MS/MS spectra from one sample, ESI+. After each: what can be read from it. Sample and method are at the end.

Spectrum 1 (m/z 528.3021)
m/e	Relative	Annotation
55.0551	77	C4H7+
57.0344	52	C3H5O+
57.0708	136	C4H9+
59.0500	38
67.0551	34
69.0343	193	C4H5O+
69.0707	542	C5H9+
71.0499	54	C4H7O+
71.0863	102	C5H11+
73.0655	113	C4H9O+
81.0342	24
81.0705	22
83.0862	29
85.0291	150	C4H5O2+
85.1020	59	C6H13+
87.0448	111	C4H7O2+
89.0604	284	C4H9O2+
91.0549	20
97.0290	171	C5H5O2+
111.1173	899	C8H15+
115.0394	162	C5H7O3+
127.0394	21
129.1276	999	C8H17O+
133.0497	144	C5H9O4+
145.0502	28
199.1696	239	C12H23O2+
217.1800	429	C12H25O3+
Likely formula C23H42O12 ([M+NH4]+, ion C23H46NO12+). CE 27.5.

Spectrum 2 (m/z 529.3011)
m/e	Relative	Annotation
53.0395	56	C4H5+
55.0187	53	C3H3O+
55.0552	73	C4H7+
57.0345	49	C3H5O+
67.0551	175	C5H7+
69.0344	30
69.0707	120	C5H9+
79.0550	150	C6H7+
81.0341	82	C5H5O+
81.0706	240	C6H9+
83.0498	45	C5H7O+
83.0860	37
91.0548	234	C7H7+
93.0705	165	C7H9+
95.0132	45	C5H3O2+
95.0495	40	C6H7O+
95.0861	152	C7H11+
97.0654	111	C6H9O+
105.0704	302	C8H9+
107.0496	93	C7H7O+
107.0860	68	C8H11+
109.1014	47	C8H13+
117.0701	86	C9H9+
119.0858	152	C9H11+
121.1013	45	C9H13+
131.0858	80	C10H11+
133.1013	192	C10H13+
135.1166	29
145.1012	61	C11H13+
147.1169	68	C11H15+
149.0961	33
159.1175	52	C12H15+
179.1427	56	C12H19O+
275.2006	312	C18H27O2+
293.2107	34
349.2375	999	C21H33O4+ (loss of C6H12O6)
Composition C27H45O10+; not identified further. CE 27.5.
Candidates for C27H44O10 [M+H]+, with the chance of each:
- CCC=CCC1C(=O)C=CC1CCCCCCCC(=O)OCC(O)COC1OC(CO)C(O)C(O)C1O (11%)
- something else (89%)

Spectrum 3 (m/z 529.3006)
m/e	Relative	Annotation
55.0552	197	C4H7+
57.0342	84	C3H5O+
67.0551	871	C5H7+
69.0707	200	C5H9+
79.0550	482	C6H7+
81.0706	999	C6H9+
83.0862	135	C6H11+
85.0291	122	C4H5O2+
91.0547	257	C7H7+
93.0705	571	C7H9+
95.0132	76	C5H3O2+
95.0861	703	C7H11+
105.0704	276	C8H9+
107.0860	346	C8H11+
109.1016	439	C8H13+
117.0700	100	C9H9+
119.0860	202	C9H11+
121.1015	328	C9H13+
123.1170	148	C9H15+
131.0857	247	C10H11+
133.1012	154	C10H13+
135.1169	322	C10H15+
141.0179	133	C6H5O4+
145.1015	178	C11H13+
147.1168	143	C11H15+
149.1331	203	C11H17+
159.1170	163	C12H15+
161.1327	111	C12H17+
163.1481	115	C12H19+
173.1323	198	C13H17+
187.1482	108	C14H19+
195.0027	227
243.2103	250	C18H27+
261.2214	939	C18H29O+
335.2582	274	C21H35O3+ (loss of C6H10O7)
353.2686	893	C21H37O4+ (loss of C6H8O6)
Composition C27H45O10+; not identified further. CE 27.5.

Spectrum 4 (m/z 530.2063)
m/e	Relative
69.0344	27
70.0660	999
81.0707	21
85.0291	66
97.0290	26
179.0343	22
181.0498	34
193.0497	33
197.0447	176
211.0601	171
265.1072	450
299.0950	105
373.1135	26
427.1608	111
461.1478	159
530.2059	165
Unknown. CE 27.5.

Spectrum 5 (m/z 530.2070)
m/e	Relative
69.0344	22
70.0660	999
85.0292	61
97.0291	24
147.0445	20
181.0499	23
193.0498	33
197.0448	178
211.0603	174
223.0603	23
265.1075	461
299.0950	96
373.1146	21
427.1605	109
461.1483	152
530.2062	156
No confident match or formula. CE 27.5.

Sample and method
Source given for the study: Pleuropterus multiflorus
Instrument: Q Exactive
Title: Reference metabolome of Pleuropterus multiflorus, several tissues, redundant spectra removed
